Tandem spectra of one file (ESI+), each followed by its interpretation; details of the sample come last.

{"spectrum": 1, "precursor_mz": 451.3622, "charge_state": "1+", "ms2": [[89.060, 100], [133.086, 53], [177.112, 15], [195.123, 4], [239.148, 3], [283.174, 28, "C12H27O7+"]]}
Assignment: Ion C24H51O7+, likely [M+H]+ of C24H50O7; structure open. Class: Organooxygen compounds. Estimated probability 0.94. tR 178 s.
Chance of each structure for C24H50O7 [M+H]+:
  0.28 Hexaethylene glycol monododecyl ether, CCCCCCCCCCCCOCCOCCOCCOCCOCCOCCO
  0.06 CCCCCCCCCCC(C)OCCOCCOCCOCCOCCOCCO (in silico)
  0.66 other

{"spectrum": 2, "precursor_mz": 509.4041, "charge_state": "1+", "ms2": [[87.044, 3], [89.060, 100], [133.086, 74], [177.112, 20], [221.138, 3], [239.148, 4], [283.174, 4], [327.201, 23, "C14H31O8+"]]}
Assignment: Ion C27H57O8+, likely [M+H]+ of C27H56O8; structure open. Class: Organooxygen compounds. Estimated probability 0.97. tR 181 s.
Chance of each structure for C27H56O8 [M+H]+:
  0.17 CCCCCCCCCCCCCOCCOCCOCCOCCOCCOCCOCCO
  0.08 CCCCCCCCCCCC(C)OCCOCCOCCOCCOCCOCCOCCO (in silico)
  0.04 CC(C)CCCCCCCCCCOCCOCCOCCOCCOCCOCCOCCO
  0.71 other

{"spectrum": 3, "precursor_mz": 415.2529, "charge_state": "1+", "ms2": [[87.044, 5, "C4H7O2+"], [89.060, 100, "C4H9O2+"], [133.086, 56], [177.112, 14], [415.253, 4, "C18H39O10+ precursor"]]}
Assignment: Tentative: Nonaethylene glycol (C18H38O10, [M+H]+), OCCOCCOCCOCCOCCOCCOCCOCCOCCO, or a close isomer. Class: Organooxygen compounds. tR 177 s.

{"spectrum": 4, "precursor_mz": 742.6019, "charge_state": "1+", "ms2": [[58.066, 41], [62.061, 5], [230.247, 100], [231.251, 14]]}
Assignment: No confident match or formula. tR 160 s.

{"spectrum": 5, "precursor_mz": 327.2005, "charge_state": "1+", "ms2": [[87.044, 3], [89.060, 100, "C4H9O2+"], [133.086, 54], [177.112, 11], [327.200, 7, "C14H31O8+ precursor"]]}
Assignment: Ion formula C14H31O8+; adduct and structure open. Estimated probability 1.00. tR 178 s.

{"spectrum": 6, "precursor_mz": 570.4565, "charge_state": "1+", "ms2": [[87.044, 5, "C4H7O2+"], [89.060, 100, "C4H9O2+"], [133.086, 64], [177.112, 27], [221.138, 6, "C10H21O5+"], [283.174, 5, "C12H27O7+"], [327.200, 6, "C14H31O8+"], [371.227, 58, "C16H35O9+"]]}
Assignment: Ion C29H64NO9+, likely [M+NH4]+ of C29H60O9; structure open. Class: Organooxygen compounds. Estimated probability 0.96. tR 182 s.
Chance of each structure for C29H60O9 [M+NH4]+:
  0.26 CCCCCCCCCCCC(C)OCCOCCOCCOCCOCCOCCOCCOCCO
  0.14 CCCCCCCCCCCCCOCCOCCOCCOCCOCCOCCOCCOCCO
  0.04 CCCCCCCCCCC(CC)OCCOCCOCCOCCOCCOCCOCCOCCO (in silico)
  0.03 CCCCCCC(CCCCCC)OCCOCCOCCOCCOCCOCCOCCOCCO (in silico)
  0.53 other

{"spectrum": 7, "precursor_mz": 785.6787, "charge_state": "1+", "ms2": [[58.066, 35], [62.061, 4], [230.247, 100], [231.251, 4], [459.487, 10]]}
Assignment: No confident match or formula. tR 158 s.

{"spectrum": 8, "precursor_mz": 495.3884, "charge_state": "1+", "ms2": [[89.060, 100, "C4H9O2+"], [133.086, 62], [177.112, 16], [327.201, 17, "C14H31O8+"]]}
Assignment: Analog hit: Laureth-5 | CCCCCCCCCCCCOCCOCCOCCOCCOCCO | [M+H]+ | delta +88.0524 | +C4H8O2. 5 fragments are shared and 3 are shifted. Ion C26H55O8+, neutral C26H54O8. Treat the relationship as a lead only. tR 177 s.

{"spectrum": 9, "precursor_mz": 648.4520, "charge_state": "1+", "ms2": [[57.071, 6, "C4H9+"], [58.066, 18], [69.070, 6, "C5H9+"], [73.065, 8, "C4H9O+"], [85.102, 30, "C6H13+"], [87.044, 12, "C4H7O2+"], [89.060, 100, "C4H9O2+"], [117.091, 6, "C6H13O2+"], [129.127, 4], [133.086, 46], [173.154, 12, "C10H21O2+"], [175.097, 3], [177.112, 18], [184.073, 3], [217.179, 7, "C12H25O3+"], [221.138, 4, "C10H21O5+"], [230.247, 31, "C14H32NO+"], [231.251, 29], [232.254, 6], [460.490, 4]]}
Assignment: Ion formula C30H66NO13+; adduct and structure open. Estimated probability 0.99. tR 157 s.

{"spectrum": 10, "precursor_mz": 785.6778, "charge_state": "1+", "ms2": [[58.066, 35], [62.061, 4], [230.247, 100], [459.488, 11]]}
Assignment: Not annotated. tR 169 s.

{"spectrum": 11, "precursor_mz": 377.3252, "charge_state": "1+", "ms2": [[57.071, 4], [89.060, 100], [107.070, 8, "C4H11O3+"], [133.086, 42], [151.096, 7, "C6H15O4+"], [177.112, 8], [195.122, 84, "C8H19O5+"]]}
Assignment: Ion C21H45O5+, likely [M+H]+ of C21H44O5; structure open. Class: Organooxygen compounds. Estimated probability 0.98. tR 182 s.
Chance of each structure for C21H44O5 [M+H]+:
  0.46 2-[2-[2-(2-tridecoxyethoxy)ethoxy]ethoxy]ethanol, CCCCCCCCCCCCCOCCOCCOCCOCCO
  0.03 2-[2-[2-[2-(11-methyldodecoxy)ethoxy]ethoxy]ethoxy]ethanol, CC(C)CCCCCCCCCCOCCOCCOCCOCCO
  0.51 other

{"spectrum": 12, "precursor_mz": 567.4456, "charge_state": "1+", "ms2": [[87.044, 5, "C4H7O2+"], [89.060, 100, "C4H9O2+"], [133.086, 60], [177.112, 19], [371.227, 12, "C16H35O9+"]]}
Assignment: Ion C30H63O9+, likely [M+H]+ of C30H62O9; structure open. Estimated probability 0.99. tR 184 s.
Chance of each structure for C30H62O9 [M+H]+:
  0.30 CCCCCCCCCCCCCCOCCOCCOCCOCCOCCOCCOCCOCCO
  0.70 other

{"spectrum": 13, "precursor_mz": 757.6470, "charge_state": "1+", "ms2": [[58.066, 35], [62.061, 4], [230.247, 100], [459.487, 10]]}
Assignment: Not annotated. tR 161 s.

{"spectrum": 14, "precursor_mz": 239.1484, "charge_state": "1+", "ms2": [[89.060, 100, "C4H9O2+"], [133.086, 42], [151.096, 4], [177.112, 5], [239.149, 11, "C10H23O6+ precursor"]]}
Assignment: Ion formula C10H23O6+; adduct and structure open. Estimated probability 1.00. tR 179 s.

{"spectrum": 15, "precursor_mz": 503.3055, "charge_state": "1+", "ms2": [[87.044, 10, "C4H7O2+"], [89.060, 100, "C4H9O2+"], [133.086, 59], [177.112, 14]]}
Assignment: Level 2: undecaethylene glycol | C22H46O12 | [M+H]+ | OCCOCCOCCOCCOCCOCCOCCOCCOCCOCCOCCO. Class: Organic oxygen compounds / Organooxygen compounds. tR 180 s.

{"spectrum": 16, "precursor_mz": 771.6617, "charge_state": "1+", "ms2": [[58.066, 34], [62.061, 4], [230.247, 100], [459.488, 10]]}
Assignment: Unknown. tR 160 s.

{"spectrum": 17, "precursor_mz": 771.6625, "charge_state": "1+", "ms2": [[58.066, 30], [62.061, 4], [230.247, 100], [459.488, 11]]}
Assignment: Not annotated. tR 171 s.

{"spectrum": 18, "precursor_mz": 465.3777, "charge_state": "1+", "ms2": [[89.060, 100], [133.086, 50], [177.112, 15], [195.123, 3], [239.149, 3], [283.174, 27, "C12H27O7+"]]}
Assignment: Ion C25H53O7+, likely [M+H]+ of C25H52O7; structure open. Class: Organooxygen compounds. Estimated probability 0.99. tR 182 s.
Chance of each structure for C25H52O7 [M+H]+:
  0.18 CCCCCCCCCCCCCOCCOCCOCCOCCOCCOCCO
  0.09 CCCCCCCCCCCC(C)OCCOCCOCCOCCOCCOCCO (in silico)
  0.73 other

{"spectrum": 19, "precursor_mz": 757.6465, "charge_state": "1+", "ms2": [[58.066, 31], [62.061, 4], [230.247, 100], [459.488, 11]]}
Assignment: Not annotated. tR 172 s.

{"spectrum": 20, "precursor_mz": 459.2791, "charge_state": "1+", "ms2": [[87.044, 8, "C4H7O2+"], [89.060, 100, "C4H9O2+"], [133.086, 56], [177.112, 14], [230.247, 7]]}
Assignment: Ion formula C20H43O11+; adduct and structure open. Class: Organooxygen compounds. May be an in-source fragment. Estimated probability 0.99. tR 180 s.

{"spectrum": 21, "precursor_mz": 597.4564, "charge_state": "1+", "ms2": [[87.044, 6, "C4H7O2+"], [89.060, 100, "C4H9O2+"], [133.086, 64], [177.112, 19], [221.138, 3], [415.253, 7, "C18H39O10+"]]}
Assignment: Ion C31H65O10+, likely [M+H]+ of C31H64O10; structure open. Estimated probability 0.92. tR 180 s.
Chance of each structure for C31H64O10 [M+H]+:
  0.15 CCCCCCCCCCCCCOCCOCCOCCOCCOCCOCCOCCOCCOCCO
  0.85 other

{"spectrum": 22, "precursor_mz": 421.3514, "charge_state": "1+", "ms2": [[89.060, 100], [133.086, 57], [151.096, 5, "C6H15O4+"], [177.112, 9], [195.122, 4, "C8H19O5+"], [239.148, 50, "C10H23O6+"]]}
Assignment: Ion C23H49O6+, likely [M+H]+ of C23H48O6; structure open. Class: Organooxygen compounds. Estimated probability 0.99. tR 182 s.
Chance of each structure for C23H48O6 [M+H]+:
  0.16 2-[2-[2-[2-(2-tridecoxyethoxy)ethoxy]ethoxy]ethoxy]ethanol, CCCCCCCCCCCCCOCCOCCOCCOCCOCCO
  0.08 CCCCCCCCCCCC(C)OCCOCCOCCOCCOCCO (in silico)
  0.76 other

{"spectrum": 23, "precursor_mz": 407.3358, "charge_state": "1+", "ms2": [[57.071, 4, "C4H9+"], [89.060, 100], [133.086, 59], [151.096, 5, "C6H15O4+"], [177.112, 9], [195.122, 4, "C8H19O5+"], [239.148, 49, "C10H23O6+"]]}
Assignment: Level 2: Laureth-5 | C22H46O6 | [M+H]+ | CCCCCCCCCCCCOCCOCCOCCOCCOCCO Branching and double-bond position are not determined by this spectrum. Class: Organic oxygen compounds / Organooxygen compounds. tR 179 s.

{"spectrum": 24, "precursor_mz": 371.2266, "charge_state": "1+", "ms2": [[87.044, 5, "C4H7O2+"], [89.060, 100, "C4H9O2+"], [133.086, 56], [177.112, 15], [371.227, 5, "C16H35O9+ precursor"]]}
Assignment: Ion formula C16H35O9+; adduct and structure open. Class: Organooxygen compounds. May be an in-source fragment. Estimated probability 0.99. tR 178 s.

{"spectrum": 25, "precursor_mz": 611.4713, "charge_state": "1+", "ms2": [[87.044, 6, "C4H7O2+"], [89.060, 100, "C4H9O2+"], [133.086, 55], [177.112, 15], [415.253, 6, "C18H39O10+"]]}
Assignment: Ion C32H67O10+, likely [M+H]+ of C32H66O10; structure open. Estimated probability 0.94. tR 184 s.
Chance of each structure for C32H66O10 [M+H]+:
  0.28 CCCCCCCCCCCCCCOCCOCCOCCOCCOCCOCCOCCOCCOCCO
  0.72 other

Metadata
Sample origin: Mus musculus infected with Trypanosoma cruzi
MS platform: q-exactive plus
Material: left ventricle, inner wall
Treatment: Trypanosoma cruzi infection
Health: chronic Chagas disease
Title: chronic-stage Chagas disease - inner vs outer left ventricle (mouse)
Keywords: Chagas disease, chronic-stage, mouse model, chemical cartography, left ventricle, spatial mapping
